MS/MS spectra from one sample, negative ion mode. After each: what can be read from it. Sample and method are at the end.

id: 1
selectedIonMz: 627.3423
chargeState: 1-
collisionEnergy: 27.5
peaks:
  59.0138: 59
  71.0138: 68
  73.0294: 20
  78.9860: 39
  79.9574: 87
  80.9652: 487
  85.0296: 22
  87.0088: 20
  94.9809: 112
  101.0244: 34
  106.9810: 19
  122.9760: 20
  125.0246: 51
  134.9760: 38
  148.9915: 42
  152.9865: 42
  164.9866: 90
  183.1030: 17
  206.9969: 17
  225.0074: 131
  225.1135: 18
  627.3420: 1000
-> Assigned ions: 225.0074 C6H9O7S-, 94.9809 CH3O3S-, 80.9652 HO3S-. Likely formula C29H56O12S ([M-H]-, ion C29H55O12S-).

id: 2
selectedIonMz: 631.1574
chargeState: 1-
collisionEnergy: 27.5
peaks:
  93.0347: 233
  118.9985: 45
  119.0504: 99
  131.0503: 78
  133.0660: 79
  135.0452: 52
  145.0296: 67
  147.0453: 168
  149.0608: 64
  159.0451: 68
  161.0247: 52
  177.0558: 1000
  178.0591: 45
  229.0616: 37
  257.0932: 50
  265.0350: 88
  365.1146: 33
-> Fragment formulas: 177.0558 C10H9O3-, 147.0453 C9H7O2-, 93.0347 C6H5O-. C22H25F2N8O12- fits the precursor and fragments; [M-H]- of C22H26F2N8O12. Structure not assigned.

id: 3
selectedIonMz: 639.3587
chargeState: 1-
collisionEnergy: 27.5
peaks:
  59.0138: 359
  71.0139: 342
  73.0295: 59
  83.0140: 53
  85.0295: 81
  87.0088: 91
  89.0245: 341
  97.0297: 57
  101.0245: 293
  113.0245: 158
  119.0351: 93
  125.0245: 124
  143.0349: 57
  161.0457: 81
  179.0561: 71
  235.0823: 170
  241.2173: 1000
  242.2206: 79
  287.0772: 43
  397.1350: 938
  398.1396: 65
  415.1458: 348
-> Main product ions: 415.1458 C15H27O13-, 241.2173 C15H29O2-, 71.0139 C3H3O2-, 59.0138 C2H3O2-. The ion is C30H55O14-.

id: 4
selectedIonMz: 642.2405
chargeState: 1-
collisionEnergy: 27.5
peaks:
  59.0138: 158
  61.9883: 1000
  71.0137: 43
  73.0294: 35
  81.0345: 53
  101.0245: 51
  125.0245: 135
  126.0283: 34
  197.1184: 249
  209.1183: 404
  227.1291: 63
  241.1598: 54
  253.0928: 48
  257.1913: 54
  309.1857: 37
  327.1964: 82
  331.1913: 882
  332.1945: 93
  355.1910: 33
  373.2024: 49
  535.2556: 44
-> Fragments: 227.1291 C12H19O4-, 125.0245 C6H5O3-, 81.0345 C5H5O-, 59.0138 C2H3O2-. Formula only (level 4): ion C29H31F3N9O5-; adduct uncertain.

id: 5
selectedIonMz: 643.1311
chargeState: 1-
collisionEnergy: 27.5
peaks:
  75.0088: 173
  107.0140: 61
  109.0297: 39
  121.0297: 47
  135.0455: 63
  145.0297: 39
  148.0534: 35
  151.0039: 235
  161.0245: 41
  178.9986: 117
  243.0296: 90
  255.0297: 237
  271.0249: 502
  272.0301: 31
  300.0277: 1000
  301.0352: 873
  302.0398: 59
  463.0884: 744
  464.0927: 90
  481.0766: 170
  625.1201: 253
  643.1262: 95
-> Likely formula C30H28O16 ([M-H]-, ion C30H27O16-). Likely class: Flavonoids.

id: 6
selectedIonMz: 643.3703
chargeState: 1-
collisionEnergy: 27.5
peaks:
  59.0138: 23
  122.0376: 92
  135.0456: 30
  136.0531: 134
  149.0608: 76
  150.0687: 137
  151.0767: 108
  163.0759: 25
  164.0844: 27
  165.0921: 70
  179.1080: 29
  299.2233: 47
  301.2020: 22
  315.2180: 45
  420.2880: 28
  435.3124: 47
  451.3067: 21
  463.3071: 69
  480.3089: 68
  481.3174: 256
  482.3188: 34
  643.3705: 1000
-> Peaks explained: 481.3174 C27H45O7-, 165.0921 C10H13O2-, 151.0767 C9H11O2-, 149.0608 C9H9O2-. Likely formula C33H56O12 ([M-H]-, ion C33H55O12-).

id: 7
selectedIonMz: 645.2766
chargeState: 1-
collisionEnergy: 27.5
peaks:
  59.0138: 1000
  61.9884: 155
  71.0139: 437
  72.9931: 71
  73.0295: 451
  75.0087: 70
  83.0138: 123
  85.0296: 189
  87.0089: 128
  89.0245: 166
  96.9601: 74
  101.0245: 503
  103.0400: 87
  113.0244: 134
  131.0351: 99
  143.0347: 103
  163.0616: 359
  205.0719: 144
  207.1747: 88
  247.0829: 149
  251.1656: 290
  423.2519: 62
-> Main product ions: 101.0245 C4H5O3-, 73.0295 C3H5O2-, 71.0139 C3H3O2-, 59.0138 C2H3O2-. Ion formula probably C30H45O15-.

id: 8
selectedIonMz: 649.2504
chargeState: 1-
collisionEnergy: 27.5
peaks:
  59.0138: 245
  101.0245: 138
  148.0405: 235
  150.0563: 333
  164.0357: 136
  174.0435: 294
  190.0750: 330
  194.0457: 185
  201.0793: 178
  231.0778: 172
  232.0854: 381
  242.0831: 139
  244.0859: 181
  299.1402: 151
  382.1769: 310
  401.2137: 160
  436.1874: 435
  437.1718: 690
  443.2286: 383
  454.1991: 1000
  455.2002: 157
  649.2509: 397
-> Fragment formulas: 150.0563 C8H8NO2-, 148.0405 C8H6NO2-, 59.0138 C2H3O2-. Best formula C35H32F2N8O3 as [M-H]-; not identified further.

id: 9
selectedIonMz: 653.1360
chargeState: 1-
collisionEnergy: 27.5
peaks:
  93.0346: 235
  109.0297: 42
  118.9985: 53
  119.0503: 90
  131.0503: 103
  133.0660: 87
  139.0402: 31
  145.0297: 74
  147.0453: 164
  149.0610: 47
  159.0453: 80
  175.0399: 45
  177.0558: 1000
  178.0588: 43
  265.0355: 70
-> Assigned ions: 177.0558 C10H9O3-, 147.0453 C9H7O2-, 131.0503 C9H7O-, 93.0346 C6H5O-. Ion formula probably C28H29O18-.

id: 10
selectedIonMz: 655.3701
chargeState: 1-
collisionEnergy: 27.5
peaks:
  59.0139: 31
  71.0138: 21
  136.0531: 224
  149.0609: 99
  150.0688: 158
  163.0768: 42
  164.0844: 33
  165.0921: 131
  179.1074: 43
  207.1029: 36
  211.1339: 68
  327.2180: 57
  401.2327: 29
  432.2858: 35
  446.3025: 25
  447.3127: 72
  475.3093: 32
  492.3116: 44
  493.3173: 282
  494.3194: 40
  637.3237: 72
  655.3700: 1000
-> Likely formula C34H56O12 ([M-H]-, ion C34H55O12-).

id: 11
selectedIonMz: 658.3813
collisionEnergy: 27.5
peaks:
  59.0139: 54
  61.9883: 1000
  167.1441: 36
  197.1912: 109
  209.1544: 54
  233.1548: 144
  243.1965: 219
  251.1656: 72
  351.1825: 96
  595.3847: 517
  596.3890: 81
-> No confident match or formula.

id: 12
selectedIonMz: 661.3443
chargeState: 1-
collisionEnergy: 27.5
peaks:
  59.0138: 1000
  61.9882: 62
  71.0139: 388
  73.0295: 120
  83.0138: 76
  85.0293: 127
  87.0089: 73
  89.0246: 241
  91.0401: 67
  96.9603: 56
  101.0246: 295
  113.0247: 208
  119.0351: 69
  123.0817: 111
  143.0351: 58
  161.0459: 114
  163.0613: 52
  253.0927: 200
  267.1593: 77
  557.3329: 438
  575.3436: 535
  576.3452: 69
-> Fragments: 101.0246 C4H5O3-, 71.0139 C3H3O2-, 59.0138 C2H3O2-. Likely formula C32H54O14 ([M-H]-, ion C32H53O14-). Likely class: Prenol lipids.

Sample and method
Study organism: Nephrolepis auriculata
Instrument: Q Exactive
Dataset: Reference metabolome of Nephrolepis auriculata, several tissues, redundant spectra removed
